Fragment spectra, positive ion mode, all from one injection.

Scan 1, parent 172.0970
m/z=172.0968; intensity=29; label=C8H14NO3+ precursor
m/z=150.0143; intensity=10
m/z=149.9405; intensity=9
m/z=148.9771; intensity=9
m/z=131.9298; intensity=3
m/z=130.9664; intensity=4
m/z=127.0949; intensity=4
m/z=126.0913; intensity=100; label=C7H12NO+ (loss of CH2O2)
m/z=122.0192; intensity=6
m/z=98.0965; intensity=5; label=C6H12N+ (loss of C2H2O3)
m/z=89.0710; intensity=3
m/z=86.0965; intensity=4
m/z=83.0856; intensity=18; label=C6H11+ (loss of C2H3NO3)
m/z=83.0493; intensity=4
m/z=69.0338; intensity=7; label=C4H5O+
m/z=55.0547; intensity=8; label=C4H7+
Assignment: Likely formula C8H13NO3 ([M+H]+, ion C8H14NO3+). Confidence 0.95. tR 1.6 min.

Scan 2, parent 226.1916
m/z=226.1915; intensity=100; label=C12H24N3O+ precursor
m/z=222.0284; intensity=5
m/z=210.1681; intensity=7
m/z=210.1492; intensity=3
m/z=209.1649; intensity=83; label=C12H21N2O+ (loss of NH3)
m/z=208.0971; intensity=4
m/z=204.0181; intensity=9
m/z=192.1382; intensity=7
m/z=191.1540; intensity=3
m/z=180.1017; intensity=5
m/z=164.1432; intensity=4; label=C11H18N+ (loss of CH6N2O)
m/z=158.0132; intensity=4
m/z=153.1023; intensity=60; label=C8H13N2O+ (loss of C4H11N)
m/z=149.0594; intensity=3
m/z=141.1024; intensity=5; label=C7H13N2O+ (loss of C5H11N)
m/z=126.0915; intensity=6; label=C7H12NO+
m/z=124.0760; intensity=7; label=C7H10NO+
m/z=107.0492; intensity=6; label=C7H7O+
m/z=98.0965; intensity=3
m/z=86.0965; intensity=15; label=C5H12N+
m/z=84.0809; intensity=70; label=C5H10N+
m/z=69.0702; intensity=5; label=C5H9+
Assignment: Likely formula C12H23N3O ([M+H]+, ion C12H24N3O+). Confidence 0.76. tR 1.6 min.

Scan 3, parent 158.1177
m/z=158.1176; intensity=100; label=C8H16NO2+ precursor
m/z=153.9560; intensity=3
m/z=146.9613; intensity=6
m/z=140.1069; intensity=4; label=C8H14NO+ (loss of H2O)
m/z=135.9453; intensity=4
m/z=128.9507; intensity=9
m/z=125.9612; intensity=2
m/z=125.0025; intensity=13
m/z=112.1120; intensity=2
m/z=106.9919; intensity=5
m/z=98.0682; intensity=2
m/z=97.1011; intensity=11; label=C7H13+ (loss of CH3NO2)
m/z=97.0648; intensity=47; label=C6H9O+ (loss of C2H7NO)
m/z=97.0076; intensity=5
m/z=95.0855; intensity=2; label=C7H11+ (loss of CH5NO2)
m/z=90.9477; intensity=2
m/z=86.0964; intensity=2
m/z=84.0809; intensity=2
m/z=69.0702; intensity=16; label=C5H9+ (loss of C3H7NO2)
m/z=55.9348; intensity=8
m/z=55.0547; intensity=6; label=C4H7+
Assignment: The ion is C8H16NO2+. Confidence 1.00. tR 1.6 min.

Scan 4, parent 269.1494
m/z=269.1505; intensity=100; label=C13H21N2O4+ precursor
m/z=251.1391; intensity=8; label=C13H19N2O3+ (loss of H2O)
m/z=234.1123; intensity=33; label=C13H16NO3+ (loss of H2O + NH3)
m/z=233.1283; intensity=15; label=C13H17N2O2+ (loss of 2 H2O)
m/z=206.1175; intensity=9; label=C12H16NO2+ (loss of CH5NO2)
m/z=199.1441; intensity=11; label=C10H19N2O2+ (loss of C3H2O2)
m/z=196.0603; intensity=25; label=C9H10NO4+ (loss of C4H11N)
m/z=182.1175; intensity=26; label=C10H16NO2+ (loss of C3H5NO2)
m/z=177.0658; intensity=21
m/z=166.0499; intensity=11; label=C8H8NO3+
m/z=156.1385; intensity=10; label=C9H18NO+
m/z=154.1228; intensity=7; label=C9H16NO+
m/z=150.0549; intensity=7; label=C8H8NO2+
m/z=142.0863; intensity=16; label=C7H12NO2+
m/z=138.0546; intensity=6; label=C7H8NO2+
m/z=126.0921; intensity=5; label=C7H12NO+
m/z=124.0757; intensity=6; label=C7H10NO+
m/z=86.0965; intensity=55; label=C5H12N+
m/z=84.0809; intensity=47; label=C5H10N+
m/z=73.0288; intensity=8; label=C3H5O2+
m/z=70.0653; intensity=8; label=C4H8N+
m/z=69.0701; intensity=7; label=C5H9+
Assignment: Best ion formula, uncertain: C13H21N2O4+. Confidence 0.80. tR 1.6 min.

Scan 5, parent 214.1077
m/z=214.1068; intensity=15; label=C10H16NO4+ precursor
m/z=196.0967; intensity=100; label=C10H14NO3+ (loss of H2O)
m/z=186.0914; intensity=7
m/z=182.0811; intensity=13; label=C9H12NO3+ (loss of CH4O)
m/z=178.0864; intensity=4; label=C10H12NO2+ (loss of 2 H2O)
m/z=172.0967; intensity=5; label=C8H14NO3+ (loss of C2H2O)
m/z=168.1017; intensity=16; label=C9H14NO2+ (loss of CH2O2)
m/z=164.0706; intensity=31; label=C9H10NO2+ (loss of CH6O2)
m/z=159.1492; intensity=14
m/z=154.0867; intensity=6; label=C8H12NO2+ (loss of C2H4O2)
m/z=152.0709; intensity=6; label=C8H10NO2+ (loss of C2H6O2)
m/z=151.0755; intensity=9; label=C9H11O2+ (loss of CH5NO2)
m/z=150.0913; intensity=16; label=C9H12NO+ (loss of CH2O2 + H2O)
m/z=149.9404; intensity=7
m/z=142.1228; intensity=7; label=C8H16NO+ (loss of C2O3)
m/z=136.0758; intensity=37; label=C8H10NO+ (loss of C2H6O3)
m/z=127.0325; intensity=7
m/z=126.0913; intensity=10; label=C7H12NO+ (loss of C3H4O3)
m/z=86.0965; intensity=18; label=C5H12N+
m/z=84.0808; intensity=5; label=C5H10N+
m/z=72.0811; intensity=5; label=C4H10N+
m/z=70.0655; intensity=4; label=C4H8N+
Assignment: Likely formula C10H15NO4 ([M+H]+, ion C10H16NO4+). Confidence 0.79. tR 1.6 min.

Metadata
Source given for the study: environmental samples
Instrument: Q Exactive
Preparation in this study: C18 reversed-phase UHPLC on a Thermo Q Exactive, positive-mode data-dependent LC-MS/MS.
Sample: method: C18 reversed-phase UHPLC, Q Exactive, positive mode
Study: EMP 500 Metabolomics
Keywords: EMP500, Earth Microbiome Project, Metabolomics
